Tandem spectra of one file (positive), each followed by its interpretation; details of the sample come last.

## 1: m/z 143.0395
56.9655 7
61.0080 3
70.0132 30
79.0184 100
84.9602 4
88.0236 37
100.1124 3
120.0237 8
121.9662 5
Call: Not annotated. tR 0.7 min.

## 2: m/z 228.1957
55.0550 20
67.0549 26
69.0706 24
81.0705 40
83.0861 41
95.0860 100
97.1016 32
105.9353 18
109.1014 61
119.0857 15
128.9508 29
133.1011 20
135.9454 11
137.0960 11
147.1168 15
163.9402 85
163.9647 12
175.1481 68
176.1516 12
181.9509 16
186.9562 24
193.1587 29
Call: Ion formula C13H26NO2+; adduct and structure open. (p = 1.00). tR 4.1 min.
Annotated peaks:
- 55.0550 = C4H7+
- 67.0549 = C5H7+
- 69.0706 = C5H9+
- 81.0705 = C6H9+
- 83.0861 = C6H11+
- 95.0860 = C7H11+
- 97.1016 = C7H13+
- 109.1014 = C8H13+
- 119.0857 = C9H11+
- 133.1011 = C10H13+ (C3H13NO2 lost)
- 147.1168 = C11H15+ (C2H11NO2 lost)
- 175.1481 = C13H19+ (2 H2O + NH3 lost)
- 193.1587 = C13H21O+ (H2O + NH3 lost)

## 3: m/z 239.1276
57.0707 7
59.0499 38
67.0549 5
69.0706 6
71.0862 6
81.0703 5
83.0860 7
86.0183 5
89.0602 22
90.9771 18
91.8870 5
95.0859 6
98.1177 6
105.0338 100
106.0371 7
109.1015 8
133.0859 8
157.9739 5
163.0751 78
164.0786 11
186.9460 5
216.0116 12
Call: Ion C13H19O4+, likely [M+H]+ of C13H18O4; structure open. (p = 0.94). tR 0.7 min.
Chance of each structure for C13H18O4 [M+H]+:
- 2-[2-(2-methoxyethoxy)ethoxy]-1-phenylethanone, COCCOCCOCC(=O)c1ccccc1, p=14%
- 1-(2-hydroxypropoxy)propan-2-yl benzoate, CC(O)COCC(C)OC(=O)c1ccccc1, p=9%
- not listed, p=77%
Annotated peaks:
- 57.0707 = C4H9+
- 59.0499 = C3H7O+
- 67.0549 = C5H7+
- 69.0706 = C5H9+
- 71.0862 = C5H11+
- 81.0703 = C6H9+
- 83.0860 = C6H11+
- 89.0602 = C4H9O2+
- 95.0859 = C7H11+
- 105.0338 = C7H5O+
- 109.1015 = C8H13+
- 133.0859 = C6H13O3+
- 163.0751 = C10H11O2+ (C3H8O2 lost)

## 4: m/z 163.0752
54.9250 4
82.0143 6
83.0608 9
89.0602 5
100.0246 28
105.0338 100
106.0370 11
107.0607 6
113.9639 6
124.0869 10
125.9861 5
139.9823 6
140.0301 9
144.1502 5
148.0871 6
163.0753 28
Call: Ion formula C10H11O2+; adduct and structure open. (p = 0.99). tR 5.6 min.
Chance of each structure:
- Benzoylacetone, CC(=O)CC(=O)c1ccccc1 as [M+H]+, p=41%
- Allyl benzoate, C=CCOC(=O)c1ccccc1 as [M+H]+, p=6%
- 3-hydroxypropyl benzoate, O=C(OCCCO)c1ccccc1 as [M+H-H2O]+, p=3%
- not listed, p=50%
Annotated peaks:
- 105.0338 = C7H5O+ (C3H6O lost)
- 163.0753 = precursor

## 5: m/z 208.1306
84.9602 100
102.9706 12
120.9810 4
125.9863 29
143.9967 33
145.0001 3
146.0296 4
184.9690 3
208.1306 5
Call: Unknown. tR 3.0 min.

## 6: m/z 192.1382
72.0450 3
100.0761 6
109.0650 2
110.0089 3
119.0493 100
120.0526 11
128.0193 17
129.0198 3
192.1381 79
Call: Ion formula C12H18NO+; adduct and structure open. (p = 1.00). tR 0.5 min.
Annotated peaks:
- 100.0761 = C5H10NO+ (C7H8 lost)
- 119.0493 = C8H7O+ (C4H11N lost)
- 192.1381 = precursor

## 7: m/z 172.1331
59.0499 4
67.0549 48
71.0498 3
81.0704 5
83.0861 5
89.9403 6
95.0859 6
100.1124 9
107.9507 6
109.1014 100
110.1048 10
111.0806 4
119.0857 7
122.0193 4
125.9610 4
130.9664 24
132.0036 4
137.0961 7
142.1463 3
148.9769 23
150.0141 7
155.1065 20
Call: Ion C9H18NO2+, likely [M+NH4]+ of C9H14O2; structure open. (p = 0.92). tR 2.7 min.
Annotated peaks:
- 67.0549 = C5H7+
- 81.0704 = C6H9+ (C3H9NO2 lost)
- 83.0861 = C6H11+ (C3H7NO2 lost)
- 95.0859 = C7H11+ (C2H7NO2 lost)
- 109.1014 = C8H13+ (CH5NO2 lost)
- 111.0806 = C7H11O+ (C2H7NO lost)
- 119.0857 = C9H11+ (2 H2O + NH3 lost)
- 137.0961 = C9H13O+ (H2O + NH3 lost)
- 155.1065 = C9H15O2+ (NH3 lost)

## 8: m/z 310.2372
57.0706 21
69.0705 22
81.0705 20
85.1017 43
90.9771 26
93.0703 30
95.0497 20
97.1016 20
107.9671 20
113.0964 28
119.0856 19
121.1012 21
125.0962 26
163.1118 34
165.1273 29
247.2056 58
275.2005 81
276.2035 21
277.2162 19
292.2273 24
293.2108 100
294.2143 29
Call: Ion formula C18H32NO3+; adduct and structure open. (p = 1.00). tR 4.8 min.
Annotated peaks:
- 57.0706 = C4H9+
- 69.0705 = C5H9+
- 81.0705 = C6H9+
- 85.1017 = C6H13+
- 93.0703 = C7H9+
- 95.0497 = C6H7O+
- 97.1016 = C7H13+
- 113.0964 = C7H13O+
- 119.0856 = C9H11+
- 121.1012 = C9H13+
- 125.0962 = C8H13O+
- 163.1118 = C11H15O+
- 165.1273 = C11H17O+
- 247.2056 = C17H27O+ (CH5NO2 lost)
- 275.2005 = C18H27O2+ (H2O + NH3 lost)
- 292.2273 = C18H30NO2+ (H2O lost)
- 293.2108 = C18H29O3+ (NH3 lost)

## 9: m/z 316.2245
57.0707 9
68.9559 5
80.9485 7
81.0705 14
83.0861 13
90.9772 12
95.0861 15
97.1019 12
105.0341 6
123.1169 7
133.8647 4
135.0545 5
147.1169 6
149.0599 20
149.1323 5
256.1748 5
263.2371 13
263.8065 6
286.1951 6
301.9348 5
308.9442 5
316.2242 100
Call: Ion formula C18H31NNaO2+; adduct and structure open. Another ion of the same compound would help confirm this. (p = 0.98). tR 5.1 min.
Annotated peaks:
- 57.0707 = C4H9+
- 81.0705 = C6H9+
- 83.0861 = C6H11+
- 95.0861 = C7H11+
- 97.1019 = C7H13+
- 105.0341 = C7H5O+
- 123.1169 = C9H15+
- 147.1169 = C11H15+
- 149.0599 = C9H9O2+
- 149.1323 = C11H17+
- 263.2371 = C18H31O+ (NNaO lost)
- 316.2242 = precursor

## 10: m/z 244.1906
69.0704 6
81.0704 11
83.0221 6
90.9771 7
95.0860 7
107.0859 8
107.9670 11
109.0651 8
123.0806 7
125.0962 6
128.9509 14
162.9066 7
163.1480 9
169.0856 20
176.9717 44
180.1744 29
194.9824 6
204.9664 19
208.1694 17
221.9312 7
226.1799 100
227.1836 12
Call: Ion formula C13H26NO3+; adduct and structure open. (p = 1.00). tR 0.3 min.
Annotated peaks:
- 69.0704 = C5H9+
- 81.0704 = C6H9+
- 95.0860 = C7H11+
- 107.0859 = C8H11+
- 109.0651 = C7H9O+
- 123.0806 = C8H11O+
- 125.0962 = C8H13O+
- 163.1480 = C12H19+ (CH7NO3 lost)
- 180.1744 = C12H22N+ (CH2O2 + H2O lost)
- 208.1694 = C13H22NO+ (2 H2O lost)
- 226.1799 = C13H24NO2+ (H2O lost)

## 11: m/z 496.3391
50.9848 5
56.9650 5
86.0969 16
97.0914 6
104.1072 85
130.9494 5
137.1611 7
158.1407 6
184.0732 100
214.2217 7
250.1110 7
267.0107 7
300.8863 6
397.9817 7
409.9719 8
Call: Lipid: LPC 16:0 (C24H50NO7P, [M+H]+). tR 5.1 min.
Annotated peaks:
- 86.0969 = C5H12N+
- 104.1072 = C5H14NO+
- 184.0732 = C5H15NO4P+

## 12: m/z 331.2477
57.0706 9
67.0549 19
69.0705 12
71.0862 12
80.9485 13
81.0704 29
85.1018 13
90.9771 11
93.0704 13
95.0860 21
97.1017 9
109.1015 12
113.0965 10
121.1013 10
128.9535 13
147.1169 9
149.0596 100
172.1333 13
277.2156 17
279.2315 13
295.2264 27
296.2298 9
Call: Ion C18H35O5+, likely [M+H]+ of C18H34O5; structure open. (p = 1.00). tR 4.1 min.
Annotated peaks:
- 57.0706 = C4H9+
- 67.0549 = C5H7+
- 69.0705 = C5H9+
- 71.0862 = C5H11+
- 81.0704 = C6H9+
- 85.1018 = C6H13+
- 93.0704 = C7H9+
- 95.0860 = C7H11+
- 97.1017 = C7H13+
- 109.1015 = C8H13+
- 113.0965 = C7H13O+
- 121.1013 = C9H13+
- 147.1169 = C11H15+
- 149.0596 = C9H9O2+
- 295.2264 = C18H31O3+ (2 H2O lost)

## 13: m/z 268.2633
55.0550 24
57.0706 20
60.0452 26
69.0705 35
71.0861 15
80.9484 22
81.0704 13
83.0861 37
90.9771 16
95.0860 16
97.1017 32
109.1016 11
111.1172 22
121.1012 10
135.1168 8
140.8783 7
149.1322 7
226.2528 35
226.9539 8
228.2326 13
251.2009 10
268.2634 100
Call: Ion formula C17H34NO+; adduct and structure open. (p = 0.99). tR 4.7 min.
Annotated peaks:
- 55.0550 = C4H7+
- 57.0706 = C4H9+
- 60.0452 = C2H6NO+
- 69.0705 = C5H9+
- 71.0861 = C5H11+
- 81.0704 = C6H9+
- 83.0861 = C6H11+
- 95.0860 = C7H11+
- 97.1017 = C7H13+
- 109.1016 = C8H13+
- 111.1172 = C8H15+
- 121.1012 = C9H13+
- 135.1168 = C10H15+
- 226.2528 = C15H32N+ (C2H2O lost)
- 228.2326 = C14H30NO+ (C3H4 lost)
- 268.2634 = precursor

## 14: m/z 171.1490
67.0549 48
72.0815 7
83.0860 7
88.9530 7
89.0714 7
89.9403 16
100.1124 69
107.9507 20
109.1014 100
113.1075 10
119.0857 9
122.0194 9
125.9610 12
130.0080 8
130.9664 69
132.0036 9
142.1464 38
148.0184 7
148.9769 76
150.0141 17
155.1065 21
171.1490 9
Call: Ion formula C9H19N2O+; adduct and structure open. Another ion of the same compound would help confirm this. (p = 0.93). tR 3.0 min.
Annotated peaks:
- 67.0549 = C5H7+
- 72.0815 = C4H10N+ (C5H9NO lost)
- 83.0860 = C6H11+ (C3H8N2O lost)
- 89.0714 = C3H9N2O+ (C6H10 lost)
- 100.1124 = C6H14N+ (C3H5NO lost)
- 109.1014 = C8H13+ (CH6N2O lost)
- 113.1075 = C6H13N2+ (C3H6O lost)
- 171.1490 = precursor

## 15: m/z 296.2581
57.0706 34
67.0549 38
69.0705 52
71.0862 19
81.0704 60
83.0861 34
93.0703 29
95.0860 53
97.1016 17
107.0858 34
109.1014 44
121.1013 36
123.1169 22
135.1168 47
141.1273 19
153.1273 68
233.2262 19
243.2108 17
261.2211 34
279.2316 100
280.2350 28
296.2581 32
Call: Ion formula C18H34NO2+; adduct and structure open. (p = 1.00). tR 5.4 min.
Annotated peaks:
- 57.0706 = C4H9+
- 67.0549 = C5H7+
- 69.0705 = C5H9+
- 71.0862 = C5H11+
- 81.0704 = C6H9+
- 83.0861 = C6H11+
- 93.0703 = C7H9+
- 95.0860 = C7H11+
- 97.1016 = C7H13+
- 107.0858 = C8H11+
- 109.1014 = C8H13+
- 121.1013 = C9H13+
- 123.1169 = C9H15+
- 135.1168 = C10H15+
- 141.1273 = C9H17O+
- 153.1273 = C10H17O+
- 233.2262 = C17H29+ (CH5NO2 lost)
- 243.2108 = C18H27+ (2 H2O + NH3 lost)
- 261.2211 = C18H29O+ (H2O + NH3 lost)
- 279.2316 = C18H31O2+ (NH3 lost)
- 296.2581 = precursor

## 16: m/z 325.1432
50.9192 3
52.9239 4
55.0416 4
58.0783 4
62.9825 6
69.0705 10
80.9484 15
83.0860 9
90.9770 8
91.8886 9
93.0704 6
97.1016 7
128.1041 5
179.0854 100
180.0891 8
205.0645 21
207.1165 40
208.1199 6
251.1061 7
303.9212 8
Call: Ion C20H21O4+, likely [M+H]+ of C20H20O4; structure open. (p = 0.93). tR 5.4 min.
Chance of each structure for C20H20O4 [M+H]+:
- ethyl 9-(2-ethoxy-2-oxoethyl)fluorene-9-carboxylate, CCOC(=O)CC1(C(=O)OCC)c2ccccc2-c2ccccc21, p=30%
- CCOC(=O)C1(C(=O)OCC)Cc2ccccc2-c2ccccc21 (in silico), p=8%
- diethyl 2-(9H-fluoren-9-yl)propanedioate, CCOC(=O)C(C(=O)OCC)C1c2ccccc2-c2ccccc21, p=7%
- not listed, p=55%
Annotated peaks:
- 69.0705 = C5H9+
- 83.0860 = C6H11+
- 93.0704 = C7H9+
- 97.1016 = C7H13+
- 179.0854 = C14H11+
- 205.0645 = C15H9O+
- 207.1165 = C16H15+

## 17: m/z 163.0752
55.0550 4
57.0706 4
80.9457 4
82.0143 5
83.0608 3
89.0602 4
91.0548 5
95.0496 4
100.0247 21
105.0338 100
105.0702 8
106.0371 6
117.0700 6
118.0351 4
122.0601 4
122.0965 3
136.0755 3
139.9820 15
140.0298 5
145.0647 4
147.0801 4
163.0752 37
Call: Ion formula C10H11O2+; adduct and structure open. Possibly formed in the source. (p = 0.94). tR 0.1 min.
Annotated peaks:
- 91.0548 = C7H7+ (C3H4O2 lost)
- 105.0338 = C7H5O+ (C3H6O lost)
- 105.0702 = C8H9+ (C2H2O2 lost)
- 117.0700 = C9H9+ (CH2O2 lost)
- 145.0647 = C10H9O+ (H2O lost)
- 163.0752 = precursor

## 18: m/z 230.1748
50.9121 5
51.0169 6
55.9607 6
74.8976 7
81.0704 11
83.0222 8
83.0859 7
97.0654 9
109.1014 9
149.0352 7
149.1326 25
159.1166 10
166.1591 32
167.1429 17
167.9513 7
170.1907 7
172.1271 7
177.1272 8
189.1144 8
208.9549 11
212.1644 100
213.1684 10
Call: Ion C12H24NO3+, likely [M+H]+ of C12H23NO3; structure open. Class: Fatty Acyls. (p = 0.91). tR 3.5 min.
Chance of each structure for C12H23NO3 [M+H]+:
- 12-amino-12-oxododecanoic acid, NC(=O)CCCCCCCCCCC(=O)O (in silico), p=21%
- not listed, p=79%
Annotated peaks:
- 81.0704 = C6H9+
- 83.0859 = C6H11+
- 97.0654 = C6H9O+
- 109.1014 = C8H13+
- 149.1326 = C11H17+ (CH7NO3 lost)
- 159.1166 = C12H15+ (H9NO3 lost)
- 166.1591 = C11H20N+ (CH2O2 + H2O lost)
- 167.1429 = C11H19O+ (CH5NO2 lost)
- 177.1272 = C12H17O+ (2 H2O + NH3 lost)
- 212.1644 = C12H22NO2+ (H2O lost)

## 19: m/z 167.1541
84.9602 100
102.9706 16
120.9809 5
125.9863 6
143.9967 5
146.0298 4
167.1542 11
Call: No annotation. tR 0.7 min.

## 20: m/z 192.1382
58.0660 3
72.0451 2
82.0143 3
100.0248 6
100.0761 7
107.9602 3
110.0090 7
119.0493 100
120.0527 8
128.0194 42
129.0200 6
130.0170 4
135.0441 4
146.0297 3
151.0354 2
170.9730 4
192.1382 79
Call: Ion formula C12H18NO+; adduct and structure open. (p = 1.00). tR 4.0 min.
Annotated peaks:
- 100.0761 = C5H10NO+ (C7H8 lost)
- 119.0493 = C8H7O+ (C4H11N lost)
- 192.1382 = precursor

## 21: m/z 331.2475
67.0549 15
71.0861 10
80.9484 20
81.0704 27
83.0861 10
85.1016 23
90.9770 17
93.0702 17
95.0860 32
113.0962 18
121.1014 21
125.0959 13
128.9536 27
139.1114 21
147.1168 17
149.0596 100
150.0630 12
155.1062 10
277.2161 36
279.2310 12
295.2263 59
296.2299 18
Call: Ion C18H35O5+, likely [M+H]+ of C18H34O5; structure open. (p = 0.92). tR 4.4 min.
Annotated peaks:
- 67.0549 = C5H7+
- 71.0861 = C5H11+
- 81.0704 = C6H9+
- 83.0861 = C6H11+
- 85.1016 = C6H13+
- 93.0702 = C7H9+
- 95.0860 = C7H11+
- 113.0962 = C7H13O+
- 121.1014 = C9H13+
- 125.0959 = C8H13O+
- 139.1114 = C9H15O+
- 147.1168 = C11H15+
- 149.0596 = C9H9O2+
- 155.1062 = C9H15O2+
- 277.2161 = C18H29O2+ (3 H2O lost)
- 295.2263 = C18H31O3+ (2 H2O lost)

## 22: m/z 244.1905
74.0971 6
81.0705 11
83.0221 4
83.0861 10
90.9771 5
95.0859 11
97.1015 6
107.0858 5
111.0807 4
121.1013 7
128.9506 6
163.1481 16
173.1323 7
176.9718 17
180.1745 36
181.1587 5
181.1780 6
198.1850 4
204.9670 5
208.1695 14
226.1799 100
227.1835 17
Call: Ion formula C13H26NO3+; adduct and structure open. (p = 1.00). tR 3.8 min.
Annotated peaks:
- 74.0971 = C4H12N+
- 81.0705 = C6H9+
- 83.0861 = C6H11+
- 95.0859 = C7H11+
- 97.1015 = C7H13+
- 107.0858 = C8H11+
- 111.0807 = C7H11O+
- 121.1013 = C9H13+
- 163.1481 = C12H19+ (CH7NO3 lost)
- 173.1323 = C13H17+ (H9NO3 lost)
- 180.1745 = C12H22N+ (CH2O2 + H2O lost)
- 181.1587 = C12H21O+ (CH5NO2 lost)
- 198.1850 = C12H24NO+ (CH2O2 lost)
- 208.1695 = C13H22NO+ (2 H2O lost)
- 226.1799 = C13H24NO2+ (H2O lost)

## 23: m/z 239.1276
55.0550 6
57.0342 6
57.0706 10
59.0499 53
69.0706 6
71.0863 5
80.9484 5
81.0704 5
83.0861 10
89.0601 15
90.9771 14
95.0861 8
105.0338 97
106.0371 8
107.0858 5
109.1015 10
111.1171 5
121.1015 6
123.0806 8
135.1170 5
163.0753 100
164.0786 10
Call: Ion C13H19O4+, likely [M+H]+ of C13H18O4; structure open. (p = 0.93). tR 0.1 min.
Chance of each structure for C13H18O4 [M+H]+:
- 2-[2-(2-methoxyethoxy)ethoxy]-1-phenylethanone, COCCOCCOCC(=O)c1ccccc1, p=14%
- 1-(2-hydroxypropoxy)propan-2-yl benzoate, CC(O)COCC(C)OC(=O)c1ccccc1, p=9%
- not listed, p=77%
Annotated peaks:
- 55.0550 = C4H7+
- 57.0342 = C3H5O+
- 57.0706 = C4H9+
- 59.0499 = C3H7O+
- 69.0706 = C5H9+
- 71.0863 = C5H11+
- 81.0704 = C6H9+
- 83.0861 = C6H11+
- 89.0601 = C4H9O2+
- 95.0861 = C7H11+
- 105.0338 = C7H5O+
- 107.0858 = C8H11+
- 109.1015 = C8H13+
- 111.1171 = C8H15+
- 121.1015 = C9H13+
- 123.0806 = C8H11O+
- 135.1170 = C10H15+
- 163.0753 = C10H11O2+ (C3H8O2 lost)

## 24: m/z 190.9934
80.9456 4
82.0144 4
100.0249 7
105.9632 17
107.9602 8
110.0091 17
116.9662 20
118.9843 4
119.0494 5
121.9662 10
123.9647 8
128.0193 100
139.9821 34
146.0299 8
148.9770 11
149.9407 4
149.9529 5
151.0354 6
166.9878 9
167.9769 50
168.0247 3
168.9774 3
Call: Unassigned. tR 0.7 min.

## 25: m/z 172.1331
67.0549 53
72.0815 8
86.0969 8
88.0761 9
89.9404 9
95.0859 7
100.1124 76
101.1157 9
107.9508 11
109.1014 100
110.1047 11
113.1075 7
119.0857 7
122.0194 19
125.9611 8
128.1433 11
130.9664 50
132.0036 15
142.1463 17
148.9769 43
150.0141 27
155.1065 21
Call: Ion formula C9H18NO2+; adduct and structure open. (p = 1.00). tR 4.5 min.
Annotated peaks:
- 67.0549 = C5H7+
- 95.0859 = C7H11+ (C2H7NO2 lost)
- 109.1014 = C8H13+ (CH5NO2 lost)
- 119.0857 = C9H11+ (2 H2O + NH3 lost)
- 155.1065 = C9H15O2+ (NH3 lost)

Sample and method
Mass spectrometer: Q Exactive
Study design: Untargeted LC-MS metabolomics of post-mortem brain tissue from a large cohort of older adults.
This injection: run type: blank
Title: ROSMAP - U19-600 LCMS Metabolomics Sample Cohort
Keywords: brain
Repository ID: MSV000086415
